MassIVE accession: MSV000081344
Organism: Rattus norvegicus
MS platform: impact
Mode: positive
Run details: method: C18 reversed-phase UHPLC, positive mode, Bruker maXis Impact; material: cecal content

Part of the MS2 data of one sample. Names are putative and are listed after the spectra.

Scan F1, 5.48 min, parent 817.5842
strong (>30%): 373.273 [C24H37O3+] 355.263 [C24H35O2+]
medium (5-30%): 374.278 356.267 337.253 [C24H33O+]
weak (<5%): 391.283 [C24H39O4+] 159.117 [C12H15+]
Scan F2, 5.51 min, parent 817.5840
strong (>30%): 373.274 [C24H37O3+] 355.263 [C24H35O2+]
medium (5-30%): 374.278 356.267 337.252 [C24H33O+]
weak (<5%): 391.285 [C24H39O4+] 159.116 [C12H15+]
Scan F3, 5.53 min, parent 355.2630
strong (>30%): 355.262 [precursor] 189.164 [C14H21+ (loss of C10H14O2)] 175.147 [C13H19+ (loss of C11H16O2)] 173.132 [C13H17+ (loss of C11H18O2)] 163.147 [C12H19+ (loss of C12H16O2)] 161.131 [C12H17+ (loss of C12H18O2)] 159.117 [C12H15+ (loss of C12H20O2)] 149.132 [C11H17+] 147.116 [C11H15+] 145.100 [C11H13+] 135.116 [C10H15+] 133.100 [C10H13+] 121.101 [C9H13+] 119.084 [C9H11+] 109.100 [C8H13+] 107.085 [C8H11+] 95.085 [C7H11+] 93.070 [C7H9+]
Scan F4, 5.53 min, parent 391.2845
strong (>30%): 355.263 [C24H35O2+ (loss of 2 H2O)] 161.132 [C12H17+] 159.116 [C12H15+] 147.116 [C11H15+]
medium (5-30%): 356.266 337.252 [C24H33O+ (loss of 3 H2O)] 227.179 [C17H23+ (loss of C7H16O4)] 213.163 [C16H21+ (loss of C8H18O4)] 199.147 [C15H19+ (loss of C9H20O4)] 195.137 [C12H19O2+ (loss of C12H20O2)] 173.132 [C13H17+] 149.132 [C11H17+] 145.101 [C11H13+] 135.117 [C10H15+] 133.100 [C10H13+] 121.100 [C9H13+] 119.085 [C9H11+] 107.085 [C8H11+]
Scan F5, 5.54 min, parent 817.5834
strong (>30%): 373.274 [C24H37O3+] 355.263 [C24H35O2+]
medium (5-30%): 374.277 356.266 337.252 [C24H33O+]
weak (<5%): 159.116 [C12H15+]
Scan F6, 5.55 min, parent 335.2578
strong (>30%): 315.230 161.132 [C12H17+ (loss of C9H18O3)] 159.117 [C12H15+ (loss of C9H20O3)] 149.132 [C11H17+ (loss of C10H18O3)] 147.116 [C11H15+ (loss of C10H20O3)] 145.101 [C11H13+ (loss of C10H22O3)] 135.116 [C10H15+] 133.100 [C10H13+] 121.101 [C9H13+] 119.086 [C9H11+] 109.101 [C8H13+] 107.085 [C8H11+] 105.069 [C8H9+] 95.085 [C7H11+] 93.070 [C7H9+]
medium (5-30%): 333.242 297.220 131.085 [C10H11+]
Scan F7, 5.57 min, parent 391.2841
strong (>30%): 355.263 [C24H35O2+ (loss of 2 H2O)] 337.252 [C24H33O+ (loss of 3 H2O)] 161.132 [C12H17+] 159.117 [C12H15+] 147.116 [C11H15+]
medium (5-30%): 356.266 255.210 [C19H27+ (loss of C5H12O4)] 254.201 [C19H26+•] 213.164 [C16H21+ (loss of C8H18O4)] 199.147 [C15H19+ (loss of C9H20O4)] 185.132 [C14H17+] 173.132 [C13H17+] 145.100 [C11H13+] 135.116 [C10H15+] 133.101 [C10H13+] 121.101 [C9H13+] 119.085 [C9H11+] 107.085 [C8H11+]
Scan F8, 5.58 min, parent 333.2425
strong (>30%): 315.231 [C21H31O2+ (loss of H2O)] 297.221 [C21H29O+ (loss of 2 H2O)] 173.132 [C13H17+ (loss of C8H16O3)] 161.132 [C12H17+ (loss of C9H16O3)] 159.116 [C12H15+ (loss of C9H18O3)] 149.132 [C11H17+ (loss of C10H16O3)] 147.117 [C11H15+ (loss of C10H18O3)] 145.100 [C11H13+ (loss of C10H20O3)] 135.116 [C10H15+ (loss of C11H18O3)] 133.101 [C10H13+] 121.101 [C9H13+] 119.084 [C9H11+] 107.085 [C8H11+] 105.069 [C8H9+] 95.085 [C7H11+]
medium (5-30%): 333.239 [precursor] 109.101 [C8H13+] 93.070 [C7H9+]
Scan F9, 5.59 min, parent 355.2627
strong (>30%): 355.261 [precursor] 173.131 [C13H17+ (loss of C11H18O2)] 161.132 [C12H17+ (loss of C12H18O2)] 159.117 [C12H15+ (loss of C12H20O2)] 149.132 [C11H17+] 147.116 [C11H15+] 145.100 [C11H13+] 135.116 [C10H15+] 133.101 [C10H13+] 131.085 [C10H11+] 121.100 [C9H13+] 119.085 [C9H11+] 109.101 [C8H13+] 107.085 [C8H11+] 105.069 [C8H9+] 95.086 [C7H11+]
medium (5-30%): 199.148 [C15H19+ (loss of C9H16O2)] 175.148 [C13H19+ (loss of C11H16O2)]
Scan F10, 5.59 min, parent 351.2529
strong (>30%): 175.148 [C13H19+ (loss of C8H16O4)] 173.131 [C13H17+ (loss of C8H18O4)] 161.131 [C12H17+ (loss of C9H18O4)] 159.116 [C12H15+ (loss of C9H20O4)] 149.132 [C11H17+] 147.116 [C11H15+] 145.101 [C11H13+] 135.116 [C10H15+] 133.100 [C10H13+] 121.100 [C9H13+] 119.085 [C9H11+] 109.101 [C8H13+] 107.085 [C8H11+] 105.070 [C8H9+] 95.085 [C7H11+]
medium (5-30%): 315.231 [C21H31O2+ (loss of 2 H2O)] 297.221 [C21H29O+ (loss of 3 H2O)] 131.084 [C10H11+]
Scan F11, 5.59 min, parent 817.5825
strong (>30%): 373.274 [C24H37O3+] 355.263 [C24H35O2+]
medium (5-30%): 391.284 [C24H39O4+] 374.277 356.267 353.247 [C24H33O2+] 337.253 [C24H33O+]
weak (<5%): 357.271 338.257 159.116 [C12H15+]
Scan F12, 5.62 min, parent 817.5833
strong (>30%): 373.274 [C24H37O3+] 355.263 [C24H35O2+] 353.247 [C24H33O2+]
medium (5-30%): 389.270 374.277 371.258 [C24H35O3+] 356.266 354.250 337.252 [C24H33O+] 335.237 [C24H31O+] 271.168 [C18H23O2+]
weak (<5%): 391.283 [C24H39O4+] 390.271 245.153 [C16H21O2+] 159.117 [C12H15+]
Scan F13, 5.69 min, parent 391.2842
strong (>30%): 355.263 [C24H35O2+ (loss of 2 H2O)] 161.132 [C12H17+] 159.116 [C12H15+] 147.116 [C11H15+]
medium (5-30%): 373.273 [C24H37O3+ (loss of H2O)] 356.267 337.252 [C24H33O+ (loss of 3 H2O)] 213.163 [C16H21+ (loss of C8H18O4)] 199.148 [C15H19+ (loss of C9H20O4)] 185.132 [C14H17+] 177.127 [C12H17O+] 173.132 [C13H17+] 145.100 [C11H13+] 135.116 [C10H15+] 133.101 [C10H13+] 119.084 [C9H11+] 107.085 [C8H11+] 105.069 [C8H9+]
Scan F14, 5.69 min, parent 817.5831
strong (>30%): 373.273 [C24H37O3+] 355.263 [C24H35O2+]
medium (5-30%): 391.285 [C24H39O4+] 374.277 371.259 [C24H35O3+] 356.266 353.248 [C24H33O2+] 337.253 [C24H33O+] 159.116 [C12H15+]
weak (<5%): 392.288
Scan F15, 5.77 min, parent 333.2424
strong (>30%): 315.232 [C21H31O2+ (loss of H2O)] 297.220 [C21H29O+ (loss of 2 H2O)] 273.220 [C19H29O+ (loss of C2H4O2)] 255.211 [C19H27+ (loss of C2H6O3)] 173.132 [C13H17+ (loss of C8H16O3)] 161.132 [C12H17+ (loss of C9H16O3)] 159.116 [C12H15+ (loss of C9H18O3)] 149.131 [C11H17+ (loss of C10H16O3)] 147.116 [C11H15+ (loss of C10H18O3)] 145.100 [C11H13+ (loss of C10H20O3)] 135.115 [C10H15+ (loss of C11H18O3)] 133.101 [C10H13+] 121.100 [C9H13+] 119.085 [C9H11+] 109.101 [C8H13+] 107.085 [C8H11+] 95.085 [C7H11+] 93.070 [C7H9+]
Scan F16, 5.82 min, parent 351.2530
strong (>30%): 315.231 [C21H31O2+ (loss of 2 H2O)] 297.221 [C21H29O+ (loss of 3 H2O)] 273.221 [C19H29O+ (loss of C2H6O3)] 255.210 [C19H27+ (loss of C2H8O4)] 199.148 173.132 [C13H17+ (loss of C8H18O4)] 161.132 [C12H17+ (loss of C9H18O4)] 159.116 [C12H15+ (loss of C9H20O4)] 149.132 [C11H17+] 147.116 [C11H15+] 145.101 [C11H13+] 135.116 [C10H15+] 133.101 [C10H13+] 121.101 [C9H13+] 119.085 [C9H11+] 109.101 [C8H13+] 107.085 [C8H11+] 95.085 [C7H11+]
Scan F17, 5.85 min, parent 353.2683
strong (>30%): 257.226 [C19H29+ (loss of C2H8O4)] 189.163 [C14H21+ (loss of C7H16O4)] 175.147 [C13H19+ (loss of C8H18O4)] 163.148 [C12H19+ (loss of C9H18O4)] 161.132 [C12H17+ (loss of C9H20O4)] 149.132 [C11H17+] 147.117 [C11H15+] 135.116 [C10H15+] 133.101 [C10H13+] 121.101 [C9H13+] 109.101 [C8H13+] 107.085 [C8H11+] 95.085 [C7H11+] 93.070 [C7H9+]
medium (5-30%): 317.247 [C21H33O2+ (loss of 2 H2O)] 231.210 [C17H27+ (loss of C4H10O4)] 123.116 [C9H15+] 119.085 [C9H11+]
Scan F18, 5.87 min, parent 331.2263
strong (>30%): 297.220 273.219 [C19H29O+ (loss of C2H2O2)] 269.124 255.210 [C19H27+ (loss of C2H4O3)] 239.114 238.110 173.132 [C13H17+ (loss of C8H14O3)] 149.133 [C11H17+ (loss of C10H14O3)] 147.116 [C11H15+ (loss of C10H16O3)] 145.101 [C11H13+ (loss of C10H18O3)] 135.116 [C10H15+ (loss of C11H16O3)] 133.100 [C10H13+ (loss of C11H18O3)] 121.101 [C9H13+] 109.100 [C8H13+] 107.085 [C8H11+] 105.070 [C8H9+] 95.084 [C7H11+] 93.069 [C7H9+]
Scan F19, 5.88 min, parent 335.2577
strong (>30%): 175.147 [C13H19+ (loss of C8H16O3)] 161.132 [C12H17+ (loss of C9H18O3)] 149.132 [C11H17+ (loss of C10H18O3)] 147.116 [C11H15+ (loss of C10H20O3)] 135.116 [C10H15+] 133.100 [C10H13+] 121.100 [C9H13+] 119.084 [C9H11+] 109.101 [C8H13+] 107.085 [C8H11+] 105.069 [C8H9+] 95.085 [C7H11+] 93.070 [C7H9+]
medium (5-30%): 231.209 [C17H27+ (loss of C4H8O3)] 163.148 [C12H19+ (loss of C9H16O3)] 145.101 [C11H13+ (loss of C10H22O3)] 123.115 [C9H15+] 81.070 [C6H9+]
Scan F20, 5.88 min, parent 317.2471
strong (>30%): 257.226 [C19H29+ (loss of C2H4O2)] 189.164 [C14H21+ (loss of C7H12O2)] 177.163 [C13H21+ (loss of C8H12O2)] 175.147 [C13H19+ (loss of C8H14O2)] 173.131 [C13H17+ (loss of C8H16O2)] 163.148 [C12H19+ (loss of C9H14O2)] 161.132 [C12H17+ (loss of C9H16O2)] 159.116 [C12H15+ (loss of C9H18O2)] 149.131 [C11H17+ (loss of C10H16O2)] 147.115 135.116 [C10H15+ (loss of C11H18O2)] 133.101 [C10H13+ (loss of C11H20O2)] 121.101 [C9H13+ (loss of C12H20O2)] 119.085 [C9H11+ (loss of C12H22O2)] 109.101 [C8H13+] 107.085 [C8H11+] 95.085 [C7H11+] 93.069 [C7H9+]

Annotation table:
F1 (817.5842): The ion is C48H81O10+. Likely class: Steroids and steroid derivatives.
Possible structures for C24H40O5 [2M+H]+ (probability): cholic acid, CC(CCC(=O)O)C1CCC2C3C(O)CC4CC(O)CCC4(C)C3CC(O)C12C (30%); not listed (70%)
F2 (817.5840): The ion is C48H81O10+. Likely class: Steroids and steroid derivatives. Confidence 1.00.
Possible structures for C24H40O5 [2M+H]+ (probability): cholic acid, CC(CCC(=O)O)C1CCC2C3C(O)CC4CC(O)CCC4(C)C3CC(O)C12C (30%); not listed (70%)
F3 (355.2630): The ion is C24H35O2+. Likely class: Steroids and steroid derivatives.
F4 (391.2845): Ion C24H39O4+, likely [M+H]+ of C24H38O4; structure open. Likely class: Steroids and steroid derivatives. Confidence 0.81.
Possible structures (probability): CC(CCC(=O)O)C1CCC2C3CC(=O)C4CC(O)CCC4(C)C3CCC12C as [M+H]+ (16%); 3beta,7beta-Dihydroxychol-5-en-24-oic Acid, CC(CCC(=O)O)C1CCC2C3C(O)C=C4CC(O)CCC4(C)C3CCC12C as [M+H]+ (6%); Muricholic acid, CC(CCC(=O)O)C1CCC2C3C(O)C(O)C4CC(O)CCC4(C)C3CCC12C as [M+H-H2O]+ (4%); 12alpha-hydroxy-3-oxo-5beta-cholan-24-oate, CC(CCC(=O)O)C1CCC2C3CCC4CC(=O)CCC4(C)C3CC(O)C12C as [M+H]+ (4%); not listed (70%)
F5 (817.5834): The ion is C48H81O10+. Likely class: Steroids and steroid derivatives. Confidence 1.00.
Possible structures for C24H40O5 [2M+H]+ (probability): cholic acid, CC(CCC(=O)O)C1CCC2C3C(O)CC4CC(O)CCC4(C)C3CC(O)C12C (30%); not listed (70%)
F6 (335.2578): Ion C21H35O3+, likely [M+H]+ of C21H34O3; structure open. Likely class: Steroids and steroid derivatives. Confidence 0.79.
Possible structures for C21H34O3 [M+H]+ (probability): 11-Keto-pregnanediol, CC(O)C1CCC2C3CCC4CC(O)CCC4(C)C3C(=O)CC12C (17%); CC(=O)C1(O)CCC2C3CCC4CC(O)CCC4(C)C3CCC21C (17%); CC1OC(O)C23CCC4C(CCC5CC(O)CCC54C)C2CCC13 (3%); not listed (63%)
F7 (391.2841): Ion C24H39O4+, likely [M+H]+ of C24H38O4; structure open. Likely class: Steroids and steroid derivatives.
Possible structures (probability): CC(CCC(=O)O)C1CCC2C3CC(=O)C4CC(O)CCC4(C)C3CCC12C as [M+H]+ (16%); 3beta,7beta-Dihydroxychol-5-en-24-oic Acid, CC(CCC(=O)O)C1CCC2C3C(O)C=C4CC(O)CCC4(C)C3CCC12C as [M+H]+ (6%); Muricholic acid, CC(CCC(=O)O)C1CCC2C3C(O)C(O)C4CC(O)CCC4(C)C3CCC12C as [M+H-H2O]+ (4%); 12alpha-hydroxy-3-oxo-5beta-cholan-24-oate, CC(CCC(=O)O)C1CCC2C3CCC4CC(=O)CCC4(C)C3CC(O)C12C as [M+H]+ (4%); not listed (70%)
F8 (333.2425): The ion is C21H33O3+. Likely class: Steroids and steroid derivatives. Confidence 1.00.
F9 (355.2627): The ion is C24H35O2+. Possibly formed in the source.
F10 (351.2529): The ion is C21H35O4+.
Possible structures for C21H34O4 [M+H]+ (probability): Pregnanetriolone, CC(O)C1(O)CCC2C3CCC4CC(O)CCC4(C)C3C(=O)CC21C (6%); Tetrahydrocorticosterone, CC12CC(O)C3C(CCC4CC(O)CCC43C)C1CCC2C(=O)CO (6%); Tetrahydrodeoxycortisol, CC12CCC(O)CC1CCC1C2CCC2(C)C1CCC2(O)C(=O)CO (5%); CC12CCC(O)CC1CCC1C2CCC2(C)C1CCC2(O)CC(=O)O (5%); not listed (78%)
F11 (817.5825): The ion is C48H81O10+.
Possible structures for C24H40O5 [2M+H]+ (probability): cholic acid, CC(CCC(=O)O)C1CCC2C3C(O)CC4CC(O)CCC4(C)C3CC(O)C12C (30%); not listed (70%)
F12 (817.5833): The ion is C48H81O10+. Likely class: Steroids and steroid derivatives. Confidence 1.00.
Possible structures for C24H40O5 [2M+H]+ (probability): Muricholic acid, CC(CCC(=O)O)C1CCC2C3C(O)C(O)C4CC(O)CCC4(C)C3CCC12C (30%); CC(CCC(=O)O)C1CCC2C3C(O)CC4CC(O)CCC4(C)C3C(O)CC12C (7%); not listed (63%)
F13 (391.2842): The ion is C24H39O4+. Likely class: Steroids and steroid derivatives. Confidence 1.00.
F14 (817.5831): The ion is C48H81O10+. Likely class: Steroids and steroid derivatives. Confidence 1.00.
Possible structures for C24H40O5 [2M+H]+ (probability): cholic acid, CC(CCC(=O)O)C1CCC2C3C(O)CC4CC(O)CCC4(C)C3CC(O)C12C (30%); not listed (70%)
F15 (333.2424): The ion is C21H33O3+. Confidence 1.00.
F16 (351.2530): Ion C21H35O4+, likely [M+H]+ of C21H34O4; structure open. Confidence 0.89.
F17 (353.2683): Ion C21H37O4+, likely [M+H]+ of C21H36O4; structure open. Confidence 0.85.
F18 (331.2263): The ion is C21H31O3+.
F19 (335.2577): The ion is C21H35O3+.
F20 (317.2471): The ion is C21H33O2+. Confidence 1.00.
